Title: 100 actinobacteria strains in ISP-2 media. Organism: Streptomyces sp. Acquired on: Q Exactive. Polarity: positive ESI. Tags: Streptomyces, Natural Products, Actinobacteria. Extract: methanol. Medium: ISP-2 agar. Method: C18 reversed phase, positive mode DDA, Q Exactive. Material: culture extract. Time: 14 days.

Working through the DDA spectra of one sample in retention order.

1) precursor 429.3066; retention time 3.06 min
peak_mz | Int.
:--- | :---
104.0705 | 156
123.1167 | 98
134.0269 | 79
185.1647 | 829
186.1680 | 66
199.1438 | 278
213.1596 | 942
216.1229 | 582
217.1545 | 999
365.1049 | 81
Likely formula C21H40N4O5 ([M+H]+, ion C21H41N4O5+).
Peak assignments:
- 217.1545: C10H21N2O3+
- 216.1229: C10H18NO4+
- 213.1596: C11H21N2O2+
- 199.1438: C10H19N2O2+
- 185.1647: C10H21N2O+
- 123.1167: C9H15+
- 104.0705: C4H10NO2+

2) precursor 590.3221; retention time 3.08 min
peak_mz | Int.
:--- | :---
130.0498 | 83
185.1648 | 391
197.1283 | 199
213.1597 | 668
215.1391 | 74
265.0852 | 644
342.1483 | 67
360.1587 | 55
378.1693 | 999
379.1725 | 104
Likely formula C26H47N5O8S ([M+H]+, ion C26H48N5O8S+).
Peak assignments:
- 378.1693: C15H28N3O6S+
- 360.1587: C15H26N3O5S+
- 342.1483: C15H24N3O4S+
- 215.1391: C10H19N2O3+
- 213.1597: C11H21N2O2+
- 197.1283: C10H17N2O2+
- 185.1648: C10H21N2O+
- 130.0498: C5H8NO3+

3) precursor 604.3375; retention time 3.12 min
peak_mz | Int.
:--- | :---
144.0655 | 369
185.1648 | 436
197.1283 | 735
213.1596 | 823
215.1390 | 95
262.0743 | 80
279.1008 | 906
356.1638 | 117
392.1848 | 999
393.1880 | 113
Likely formula C27H49N5O8S ([M+H]+, ion C27H50N5O8S+).
Peak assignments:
- 392.1848: C16H30N3O6S+
- 356.1638: C16H26N3O4S+
- 215.1390: C10H19N2O3+
- 213.1596: C11H21N2O2+
- 197.1283: C10H17N2O2+
- 185.1648: C10H21N2O+
- 144.0655: C6H10NO3+

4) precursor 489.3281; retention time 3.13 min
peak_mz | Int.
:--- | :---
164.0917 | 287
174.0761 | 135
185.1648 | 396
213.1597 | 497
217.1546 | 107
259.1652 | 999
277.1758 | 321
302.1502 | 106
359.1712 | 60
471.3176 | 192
Likely formula C23H44N4O7 ([M+H]+, ion C23H45N4O7+).
Peak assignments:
- 471.3176: C23H43N4O6+ (H2O lost)
- 277.1758: C12H25N2O5+
- 259.1652: C12H23N2O4+
- 217.1546: C10H21N2O3+
- 213.1597: C11H21N2O2+
- 185.1648: C10H21N2O+
- 174.0761: C7H12NO4+
- 164.0917: C6H14NO4+

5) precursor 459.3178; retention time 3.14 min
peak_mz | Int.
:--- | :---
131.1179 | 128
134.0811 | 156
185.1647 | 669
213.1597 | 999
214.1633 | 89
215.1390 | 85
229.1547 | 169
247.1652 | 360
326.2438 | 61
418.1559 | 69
Likely formula C22H42N4O6 ([M+H]+, ion C22H43N4O6+).
Peak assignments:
- 326.2438: C17H32N3O3+
- 247.1652: C11H23N2O4+
- 229.1547: C11H21N2O3+
- 215.1390: C10H19N2O3+
- 213.1597: C11H21N2O2+
- 185.1647: C10H21N2O+
- 134.0811: C5H12NO3+
- 131.1179: C6H15N2O+

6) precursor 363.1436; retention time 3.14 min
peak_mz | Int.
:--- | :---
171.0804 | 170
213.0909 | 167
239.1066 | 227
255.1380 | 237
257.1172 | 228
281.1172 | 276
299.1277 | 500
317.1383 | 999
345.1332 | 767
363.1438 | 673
The ion is C19H23O7+.
Peak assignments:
- 299.1277: C18H19O4+ (CH2O2 + H2O lost)
- 281.1172: C18H17O3+ (CH6O4 lost)
- 257.1172: C16H17O3+
- 255.1380: C17H19O2+
- 239.1066: C16H15O2+
- 213.0909: C14H13O2+
- 171.0804: C12H11O+

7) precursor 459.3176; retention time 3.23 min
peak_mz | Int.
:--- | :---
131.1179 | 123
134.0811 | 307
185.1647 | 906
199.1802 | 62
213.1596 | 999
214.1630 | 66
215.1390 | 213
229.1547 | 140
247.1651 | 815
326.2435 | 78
Likely formula C22H42N4O6 ([M+H]+, ion C22H43N4O6+).
Peak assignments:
- 326.2435: C17H32N3O3+
- 247.1651: C11H23N2O4+
- 229.1547: C11H21N2O3+
- 215.1390: C10H19N2O3+
- 213.1596: C11H21N2O2+
- 199.1802: C11H23N2O+
- 185.1647: C10H21N2O+
- 134.0811: C5H12NO3+
- 131.1179: C6H15N2O+

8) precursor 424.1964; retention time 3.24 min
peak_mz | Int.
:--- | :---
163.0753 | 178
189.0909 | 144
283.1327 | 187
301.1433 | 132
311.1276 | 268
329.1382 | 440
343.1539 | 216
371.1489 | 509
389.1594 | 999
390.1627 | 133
Likely formula C21H26O8 ([M+NH4]+, ion C21H30NO8+).
Peak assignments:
- 389.1594: C21H25O7+ (H2O + NH3 lost)
- 371.1489: C21H23O6+ (2 H2O + NH3 lost)
- 343.1539: C20H23O5+ (CH7NO3 lost)
- 329.1382: C19H21O5+ (C2H9NO3 lost)
- 311.1276: C19H19O4+
- 301.1433: C18H21O4+
- 283.1327: C18H19O3+
- 189.0909: C12H13O2+
- 163.0753: C10H11O2+

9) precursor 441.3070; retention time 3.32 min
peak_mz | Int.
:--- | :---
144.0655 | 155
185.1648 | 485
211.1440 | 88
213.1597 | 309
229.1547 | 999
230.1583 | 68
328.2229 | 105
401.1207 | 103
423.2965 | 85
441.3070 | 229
Likely formula C22H40N4O5 ([M+H]+, ion C22H41N4O5+).
Peak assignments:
- 441.3070: precursor
- 423.2965: C22H39N4O4+ (H2O lost)
- 328.2229: C16H30N3O4+
- 229.1547: C11H21N2O3+
- 213.1597: C11H21N2O2+
- 211.1440: C11H19N2O2+
- 185.1648: C10H21N2O+
- 144.0655: C6H10NO3+

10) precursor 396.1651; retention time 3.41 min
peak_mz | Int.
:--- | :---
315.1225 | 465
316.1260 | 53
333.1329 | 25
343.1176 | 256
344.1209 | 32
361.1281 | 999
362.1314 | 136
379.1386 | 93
Likely formula C19H22O8 ([M+NH4]+, ion C19H26NO8+).
Peak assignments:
- 379.1386: C19H23O8+ (NH3 lost)
- 361.1281: C19H21O7+ (H2O + NH3 lost)
- 343.1176: C19H19O6+ (2 H2O + NH3 lost)
- 315.1225: C18H19O5+ (CH7NO3 lost)

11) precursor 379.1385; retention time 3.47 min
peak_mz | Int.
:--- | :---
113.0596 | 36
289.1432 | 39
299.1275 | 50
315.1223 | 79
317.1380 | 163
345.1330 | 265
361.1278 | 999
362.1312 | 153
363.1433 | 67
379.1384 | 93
The ion is C19H23O8+.
Peak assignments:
- 379.1384: precursor
- 361.1278: C19H21O7+ (H2O lost)
- 315.1223: C18H19O5+ (CH2O2 + H2O lost)
- 299.1275: C18H19O4+ (CH4O4 lost)

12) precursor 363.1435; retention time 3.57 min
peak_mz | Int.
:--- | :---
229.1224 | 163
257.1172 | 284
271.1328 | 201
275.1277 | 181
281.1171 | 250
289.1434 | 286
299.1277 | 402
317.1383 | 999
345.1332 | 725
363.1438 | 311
The ion is C19H23O7+.
Peak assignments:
- 299.1277: C18H19O4+ (CH2O2 + H2O lost)
- 289.1434: C17H21O4+ (C2H2O3 lost)
- 281.1171: C18H17O3+ (CH6O4 lost)
- 275.1277: C16H19O4+ (C3H4O3 lost)
- 271.1328: C17H19O3+ (C2H4O4 lost)
- 257.1172: C16H17O3+
- 229.1224: C15H17O2+

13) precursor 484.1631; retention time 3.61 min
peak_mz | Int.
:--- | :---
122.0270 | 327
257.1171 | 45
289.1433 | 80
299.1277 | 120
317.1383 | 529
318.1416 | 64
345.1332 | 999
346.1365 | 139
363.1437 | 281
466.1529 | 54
Likely formula C22H29NO9S ([M+H]+, ion C22H30NO9S+).
Peak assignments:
- 466.1529: C22H28NO8S+ (H2O lost)
- 299.1277: C18H19O4+
- 289.1433: C17H21O4+
- 257.1171: C16H17O3+
- 122.0270: C3H8NO2S+

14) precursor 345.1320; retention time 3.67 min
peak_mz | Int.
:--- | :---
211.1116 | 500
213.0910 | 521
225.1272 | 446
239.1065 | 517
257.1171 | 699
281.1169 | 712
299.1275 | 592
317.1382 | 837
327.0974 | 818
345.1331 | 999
The ion is C19H21O6+.
Peak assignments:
- 299.1275: C18H19O4+ (CH2O2 lost)
- 281.1169: C18H17O3+ (CH2O2 + H2O lost)
- 257.1171: C16H17O3+ (C3H4O3 lost)
- 239.1065: C16H15O2+
- 225.1272: C16H17O+
- 213.0910: C14H13O2+
- 211.1116: C15H15O+

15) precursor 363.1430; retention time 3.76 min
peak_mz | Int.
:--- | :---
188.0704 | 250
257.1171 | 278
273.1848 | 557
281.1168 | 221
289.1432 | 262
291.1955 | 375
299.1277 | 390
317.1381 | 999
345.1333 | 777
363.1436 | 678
Likely formula C19H22O7 ([M+H]+, ion C19H23O7+).
Peak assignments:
- 299.1277: C18H19O4+ (CH2O2 + H2O lost)
- 289.1432: C17H21O4+ (C2H2O3 lost)
- 281.1168: C18H17O3+ (CH6O4 lost)
- 257.1171: C16H17O3+

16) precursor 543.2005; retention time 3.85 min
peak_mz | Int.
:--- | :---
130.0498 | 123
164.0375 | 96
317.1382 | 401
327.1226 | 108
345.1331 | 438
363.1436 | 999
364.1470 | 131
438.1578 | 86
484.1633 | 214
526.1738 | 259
Likely formula C24H31NO10S ([M+NH4]+, ion C24H35N2O10S+). Likely class: Carboxylic acids and derivatives.
Peak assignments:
- 526.1738: C24H32NO10S+ (NH3 lost)
- 484.1633: C22H30NO9S+ (C2H5NO lost)
- 438.1578: C21H28NO7S+
- 164.0375: C5H10NO3S+
- 130.0498: C5H8NO3+

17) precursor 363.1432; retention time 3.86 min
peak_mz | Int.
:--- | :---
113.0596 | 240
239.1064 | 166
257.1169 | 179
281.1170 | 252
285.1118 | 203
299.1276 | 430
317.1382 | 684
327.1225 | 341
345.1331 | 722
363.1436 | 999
The ion is C19H23O7+.
Peak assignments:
- 327.1225: C19H19O5+ (2 H2O lost)
- 299.1276: C18H19O4+ (CH2O2 + H2O lost)
- 285.1118: C17H17O4+ (C2H6O3 lost)
- 281.1170: C18H17O3+ (CH6O4 lost)
- 257.1169: C16H17O3+
- 239.1064: C16H15O2+
- 113.0596: C6H9O2+

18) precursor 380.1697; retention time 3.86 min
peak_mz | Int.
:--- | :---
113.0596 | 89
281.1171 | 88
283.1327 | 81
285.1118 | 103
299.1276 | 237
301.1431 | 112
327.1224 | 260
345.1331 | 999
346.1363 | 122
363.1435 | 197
Likely formula C19H22O7 ([M+NH4]+, ion C19H26NO7+).
Peak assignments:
- 327.1224: C19H19O5+ (2 H2O + NH3 lost)
- 301.1431: C18H21O4+ (CH5NO3 lost)
- 299.1276: C18H19O4+ (CH7NO3 lost)
- 285.1118: C17H17O4+ (C2H9NO3 lost)
- 283.1327: C18H19O3+ (CH7NO4 lost)
- 281.1171: C18H17O3+ (CH9NO4 lost)
- 113.0596: C6H9O2+

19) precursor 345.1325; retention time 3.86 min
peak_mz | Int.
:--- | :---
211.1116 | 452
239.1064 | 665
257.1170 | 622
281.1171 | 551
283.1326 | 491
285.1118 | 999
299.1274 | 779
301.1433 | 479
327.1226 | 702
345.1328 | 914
The ion is C19H21O6+.
Peak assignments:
- 327.1226: C19H19O5+ (H2O lost)
- 301.1433: C18H21O4+ (CO2 lost)
- 299.1274: C18H19O4+ (CH2O2 lost)
- 285.1118: C17H17O4+ (C2H4O2 lost)
- 283.1326: C18H19O3+ (CH2O3 lost)
- 281.1171: C18H17O3+ (CH2O2 + H2O lost)
- 257.1170: C16H17O3+ (C3H4O3 lost)
- 239.1064: C16H15O2+
- 211.1116: C15H15O+

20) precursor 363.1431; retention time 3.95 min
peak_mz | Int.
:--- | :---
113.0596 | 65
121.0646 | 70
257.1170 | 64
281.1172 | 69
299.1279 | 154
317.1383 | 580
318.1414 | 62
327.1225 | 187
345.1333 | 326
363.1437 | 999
The ion is C19H23O7+.
Peak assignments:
- 327.1225: C19H19O5+ (2 H2O lost)
- 299.1279: C18H19O4+ (CH2O2 + H2O lost)
- 281.1172: C18H17O3+ (CH6O4 lost)
- 257.1170: C16H17O3+
- 121.0646: C8H9O+
- 113.0596: C6H9O2+

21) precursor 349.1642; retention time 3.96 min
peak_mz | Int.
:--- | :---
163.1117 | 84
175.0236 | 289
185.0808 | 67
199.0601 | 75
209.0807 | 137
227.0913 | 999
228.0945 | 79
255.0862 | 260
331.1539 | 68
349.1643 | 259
Tentative composition C19H25O6+.
Peak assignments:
- 349.1643: precursor
- 331.1539: C19H23O5+ (H2O lost)
- 255.0862: C12H15O6+ (C7H10 lost)
- 227.0913: C11H15O5+
- 209.0807: C11H13O4+
- 199.0601: C9H11O5+
- 185.0808: C9H13O4+
- 175.0236: C6H7O6+
- 163.1117: C11H15O+

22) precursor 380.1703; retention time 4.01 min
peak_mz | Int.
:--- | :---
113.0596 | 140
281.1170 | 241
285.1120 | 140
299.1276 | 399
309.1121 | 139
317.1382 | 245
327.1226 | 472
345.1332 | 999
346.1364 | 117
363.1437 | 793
Likely formula C19H22O7 ([M+NH4]+, ion C19H26NO7+).
Peak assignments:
- 327.1226: C19H19O5+ (2 H2O + NH3 lost)
- 309.1121: C19H17O4+ (H9NO3 lost)
- 299.1276: C18H19O4+ (CH7NO3 lost)
- 285.1120: C17H17O4+ (C2H9NO3 lost)
- 281.1170: C18H17O3+ (CH9NO4 lost)
- 113.0596: C6H9O2+

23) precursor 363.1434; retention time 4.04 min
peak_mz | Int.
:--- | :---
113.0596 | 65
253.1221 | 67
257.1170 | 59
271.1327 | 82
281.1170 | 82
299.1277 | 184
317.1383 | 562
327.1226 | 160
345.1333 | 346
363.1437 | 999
The ion is C19H23O7+.
Peak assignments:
- 327.1226: C19H19O5+ (2 H2O lost)
- 299.1277: C18H19O4+ (CH2O2 + H2O lost)
- 281.1170: C18H17O3+ (CH6O4 lost)
- 271.1327: C17H19O3+ (C2H4O4 lost)
- 257.1170: C16H17O3+
- 253.1221: C17H17O2+
- 113.0596: C6H9O2+

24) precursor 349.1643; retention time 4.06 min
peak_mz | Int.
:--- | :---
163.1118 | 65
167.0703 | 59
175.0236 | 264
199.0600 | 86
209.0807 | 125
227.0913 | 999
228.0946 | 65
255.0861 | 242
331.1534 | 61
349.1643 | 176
Tentative composition C19H25O6+.
Peak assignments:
- 349.1643: precursor
- 331.1534: C19H23O5+ (H2O lost)
- 255.0861: C12H15O6+ (C7H10 lost)
- 227.0913: C11H15O5+
- 209.0807: C11H13O4+
- 199.0600: C9H11O5+
- 175.0236: C6H7O6+
- 167.0703: C9H11O3+
- 163.1118: C11H15O+

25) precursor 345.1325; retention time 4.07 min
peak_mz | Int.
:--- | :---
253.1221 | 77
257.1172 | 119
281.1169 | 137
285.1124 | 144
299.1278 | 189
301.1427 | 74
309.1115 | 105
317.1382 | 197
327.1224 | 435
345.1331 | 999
The ion is C19H21O6+.
Peak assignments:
- 327.1224: C19H19O5+ (H2O lost)
- 309.1115: C19H17O4+ (2 H2O lost)
- 301.1427: C18H21O4+ (CO2 lost)
- 299.1278: C18H19O4+ (CH2O2 lost)
- 285.1124: C17H17O4+ (C2H4O2 lost)
- 281.1169: C18H17O3+ (CH2O2 + H2O lost)
- 257.1172: C16H17O3+ (C3H4O3 lost)
- 253.1221: C17H17O2+ (C2H4O4 lost)

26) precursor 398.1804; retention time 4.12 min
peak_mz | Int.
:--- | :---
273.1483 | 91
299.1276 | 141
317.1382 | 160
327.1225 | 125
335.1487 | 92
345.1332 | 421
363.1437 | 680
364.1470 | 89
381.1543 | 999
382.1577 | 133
Likely formula C19H24O8 ([M+NH4]+, ion C19H28NO8+).
Peak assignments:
- 381.1543: C19H25O8+ (NH3 lost)
- 335.1487: C18H23O6+ (CH5NO2 lost)
- 327.1225: C19H19O5+ (H9NO3 lost)
- 299.1276: C18H19O4+ (CH9NO4 lost)
- 273.1483: C17H21O3+

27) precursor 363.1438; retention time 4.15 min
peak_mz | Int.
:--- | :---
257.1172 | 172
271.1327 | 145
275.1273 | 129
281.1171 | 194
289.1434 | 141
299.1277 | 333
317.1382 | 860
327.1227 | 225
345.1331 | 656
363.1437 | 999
The ion is C19H23O7+.
Peak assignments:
- 327.1227: C19H19O5+ (2 H2O lost)
- 299.1277: C18H19O4+ (CH2O2 + H2O lost)
- 289.1434: C17H21O4+ (C2H2O3 lost)
- 281.1171: C18H17O3+ (CH6O4 lost)
- 275.1273: C16H19O4+ (C3H4O3 lost)
- 271.1327: C17H19O3+ (C2H4O4 lost)
- 257.1172: C16H17O3+

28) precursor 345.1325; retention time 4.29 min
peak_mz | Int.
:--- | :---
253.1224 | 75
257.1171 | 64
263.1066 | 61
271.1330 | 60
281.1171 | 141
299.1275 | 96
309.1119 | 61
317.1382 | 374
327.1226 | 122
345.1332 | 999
The ion is C19H21O6+.
Peak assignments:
- 327.1226: C19H19O5+ (H2O lost)
- 309.1119: C19H17O4+ (2 H2O lost)
- 299.1275: C18H19O4+ (CH2O2 lost)
- 281.1171: C18H17O3+ (CH2O2 + H2O lost)
- 271.1330: C17H19O3+ (C2H2O3 lost)
- 263.1066: C18H15O2+ (CH6O4 lost)
- 257.1171: C16H17O3+ (C3H4O3 lost)
- 253.1224: C17H17O2+ (C2H4O4 lost)

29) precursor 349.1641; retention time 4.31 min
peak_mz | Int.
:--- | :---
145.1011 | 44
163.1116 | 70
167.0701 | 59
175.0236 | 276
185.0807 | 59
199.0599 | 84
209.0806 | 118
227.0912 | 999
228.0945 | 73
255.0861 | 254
Tentative composition C19H25O6+.
Peak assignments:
- 255.0861: C12H15O6+ (C7H10 lost)
- 227.0912: C11H15O5+
- 209.0806: C11H13O4+
- 199.0599: C9H11O5+
- 185.0807: C9H13O4+
- 175.0236: C6H7O6+
- 167.0701: C9H11O3+
- 163.1116: C11H15O+
- 145.1011: C11H13+

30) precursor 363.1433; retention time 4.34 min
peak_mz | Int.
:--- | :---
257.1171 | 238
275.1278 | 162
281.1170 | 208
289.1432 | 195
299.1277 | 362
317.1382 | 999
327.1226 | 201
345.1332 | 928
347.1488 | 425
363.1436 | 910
The ion is C19H23O7+.
Peak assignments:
- 327.1226: C19H19O5+ (2 H2O lost)
- 299.1277: C18H19O4+ (CH2O2 + H2O lost)
- 289.1432: C17H21O4+ (C2H2O3 lost)
- 281.1170: C18H17O3+ (CH6O4 lost)
- 275.1278: C16H19O4+ (C3H4O3 lost)
- 257.1171: C16H17O3+
